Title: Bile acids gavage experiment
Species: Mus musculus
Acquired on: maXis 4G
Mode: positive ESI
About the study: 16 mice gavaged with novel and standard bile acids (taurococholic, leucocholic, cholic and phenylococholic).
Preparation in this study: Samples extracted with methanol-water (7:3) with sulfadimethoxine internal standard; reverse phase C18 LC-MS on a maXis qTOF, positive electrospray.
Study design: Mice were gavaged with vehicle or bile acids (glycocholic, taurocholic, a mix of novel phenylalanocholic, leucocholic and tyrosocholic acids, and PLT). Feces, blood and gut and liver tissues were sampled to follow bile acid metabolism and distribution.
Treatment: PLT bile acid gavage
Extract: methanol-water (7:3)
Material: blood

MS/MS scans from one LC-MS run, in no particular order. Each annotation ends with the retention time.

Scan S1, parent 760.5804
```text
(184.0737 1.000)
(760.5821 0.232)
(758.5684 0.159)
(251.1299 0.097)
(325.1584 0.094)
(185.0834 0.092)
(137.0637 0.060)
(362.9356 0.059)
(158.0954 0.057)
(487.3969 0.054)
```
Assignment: Level 3: PC 34:1 | C42H82NO8P | [M+H]+. RT = 10.6 min.
Assigned peaks: 251.1299 = C14H19O4+; 760.5821 = C42H83NO8P+ precursor

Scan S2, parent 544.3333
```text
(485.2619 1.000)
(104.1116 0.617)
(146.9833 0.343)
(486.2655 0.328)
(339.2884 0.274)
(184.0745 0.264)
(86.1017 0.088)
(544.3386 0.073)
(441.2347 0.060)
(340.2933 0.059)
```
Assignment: C26H52NNaO7P+; most likely C26H52NO7P as [M+Na]+. No structure assigned. Likely class: Glycerophospholipids. Estimated probability 0.97. RT = 6.8 min.
Assigned peaks: 146.9833 = C4H4O4P+; 485.2619 = C23H43NaO7P+ loss of C3H9N; 544.3386 = C26H52NNaO7P+ precursor

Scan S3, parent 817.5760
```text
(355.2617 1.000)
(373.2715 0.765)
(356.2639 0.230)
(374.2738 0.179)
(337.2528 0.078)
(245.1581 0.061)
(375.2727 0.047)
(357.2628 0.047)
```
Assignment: Ion formula C48H81O10+; adduct and structure open. Likely class: Steroids and steroid derivatives. Estimated probability 1.00. RT = 5.4 min.
Assigned peaks: 337.2528 = C24H33O+; 355.2617 = C24H35O2+; 357.2628 = C20H37O5+; 373.2715 = C24H37O3+; 375.2727 = C20H39O6+
Candidates for C24H40O5 [2M+H]+, with the chance of each: cholic acid, CC(CCC(=O)O)C1CCC2C3C(O)CC4CC(O)CCC4(C)C3CC(O)C12C 0.30; not listed 0.70

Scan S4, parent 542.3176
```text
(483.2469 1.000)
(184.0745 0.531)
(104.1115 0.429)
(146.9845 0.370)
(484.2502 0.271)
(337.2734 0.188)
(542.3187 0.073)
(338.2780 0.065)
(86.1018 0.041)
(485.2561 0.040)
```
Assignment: C26H50NNaO7P+; most likely C26H50NO7P as [M+Na]+. No structure assigned. Likely class: Glycerophospholipids. Estimated probability 0.98. RT = 6.4 min.
Assigned peaks: 146.9845 = C4H4O4P+; 483.2469 = C23H41NaO7P+ loss of C3H9N; 542.3187 = C26H50NNaO7P+ precursor

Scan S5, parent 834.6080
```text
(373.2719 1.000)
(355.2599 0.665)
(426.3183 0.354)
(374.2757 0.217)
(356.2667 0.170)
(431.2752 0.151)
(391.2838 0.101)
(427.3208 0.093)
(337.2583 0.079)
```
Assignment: Ion formula C48H84NO10+; adduct and structure open. Likely class: Steroids and steroid derivatives. Estimated probability 0.97. RT = 5.4 min.
Assigned peaks: 337.2583 = C17H37O6+; 373.2719 = C24H37O3+; 391.2838 = C24H39O4+; 426.3183 = C31H40N+; 431.2752 = C33H35+

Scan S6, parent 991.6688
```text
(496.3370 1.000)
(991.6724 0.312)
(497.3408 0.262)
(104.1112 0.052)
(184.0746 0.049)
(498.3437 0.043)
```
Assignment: Ion formula C48H101N2O14P2+; adduct and structure open. Likely class: Glycerophospholipids. Estimated probability 0.98. RT = 6.6 min

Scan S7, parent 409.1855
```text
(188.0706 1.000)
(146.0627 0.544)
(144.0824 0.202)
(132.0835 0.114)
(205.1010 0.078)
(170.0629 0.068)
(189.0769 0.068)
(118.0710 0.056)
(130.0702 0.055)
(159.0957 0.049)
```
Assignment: Ion formula C22H25N4O4+; adduct and structure open. Estimated probability 0.99. RT = 2.4 min.
Assigned peaks: 188.0706 = C11H10NO2+; 205.1010 = C16H13+
Candidates for C11H12N2O2 [2M+H]+, with the chance of each: Tryptophan, NC(Cc1c[nH]c2ccccc12)C(=O)O 0.30; not listed 0.70

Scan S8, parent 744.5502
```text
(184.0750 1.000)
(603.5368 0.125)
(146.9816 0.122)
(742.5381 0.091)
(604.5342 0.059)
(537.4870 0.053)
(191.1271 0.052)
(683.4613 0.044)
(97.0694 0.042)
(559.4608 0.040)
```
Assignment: Ion formula C41H79NO8P+; adduct and structure open. Likely class: Glycerophospholipids. Estimated probability 1.00. RT = 9.6 min.
Assigned peaks: 191.1271 = C9H19O4+; 537.4870 = C34H65O4+; 603.5368 = C39H71O4+ loss of C2H8NO4P; 604.5342 = C38H70NO4+ loss of C3H9O4P

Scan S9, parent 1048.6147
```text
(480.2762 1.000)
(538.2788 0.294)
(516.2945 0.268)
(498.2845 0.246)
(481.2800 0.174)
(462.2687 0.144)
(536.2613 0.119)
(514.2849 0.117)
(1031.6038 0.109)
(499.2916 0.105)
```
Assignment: Ion formula C52H94N3O14S2+; adduct and structure open. This ion alone may not settle the call. Estimated probability 0.98. RT = 4.3 min

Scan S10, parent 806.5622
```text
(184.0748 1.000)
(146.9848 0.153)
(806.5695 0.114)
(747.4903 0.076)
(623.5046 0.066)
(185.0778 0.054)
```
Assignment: C46H81NO8P+; most likely C46H80NO8P as [M+H]+. No structure assigned. Likely class: Glycerophospholipids. Estimated probability 0.94. RT = 8.9 min.
Assigned peaks: 146.9848 = C4H4O4P+; 806.5695 = C46H81NO8P+ precursor

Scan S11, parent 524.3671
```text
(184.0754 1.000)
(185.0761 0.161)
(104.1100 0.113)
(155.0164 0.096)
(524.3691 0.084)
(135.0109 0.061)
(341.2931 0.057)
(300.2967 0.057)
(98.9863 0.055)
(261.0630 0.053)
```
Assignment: Ion formula C26H55NO7P+; adduct and structure open. Likely class: Glycerophospholipids. Estimated probability 1.00. RT = 7.8 min

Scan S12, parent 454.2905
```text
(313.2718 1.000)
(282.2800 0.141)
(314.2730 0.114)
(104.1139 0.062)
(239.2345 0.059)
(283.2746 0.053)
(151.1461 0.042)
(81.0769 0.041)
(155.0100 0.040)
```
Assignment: Lipid: LPE 16:0 (C21H44NO7P, [M+H]+). RT = 6.5 min.
Assigned peaks: 155.0100 = C3H8O5P+; 282.2800 = C18H36NO+ loss of C3H9O6P; 313.2718 = C19H37O3+ loss of C2H8NO4P

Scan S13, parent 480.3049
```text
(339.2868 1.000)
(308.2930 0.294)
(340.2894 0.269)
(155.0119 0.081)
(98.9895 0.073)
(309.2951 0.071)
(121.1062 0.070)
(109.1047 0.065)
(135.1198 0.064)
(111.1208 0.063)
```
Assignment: LPE 18:1, C23H46NO7P, [M+H]+; lysophosphatidylethanolamine by its class-specific fragments. The chain is known only by its carbons and double bonds. RT = 6.7 min.
Assigned peaks: 308.2930 = C20H38NO+ loss of C3H9O6P

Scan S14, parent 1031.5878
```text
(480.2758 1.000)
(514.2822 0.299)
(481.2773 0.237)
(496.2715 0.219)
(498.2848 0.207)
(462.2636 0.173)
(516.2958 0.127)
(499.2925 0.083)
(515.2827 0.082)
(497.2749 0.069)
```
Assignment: Ion formula C52H91N2O14S2+; adduct and structure open. Likely class: Steroids and steroid derivatives. Estimated probability 1.00. RT = 4.3 min.
Assigned peaks: 462.2636 = C29H36NO4+
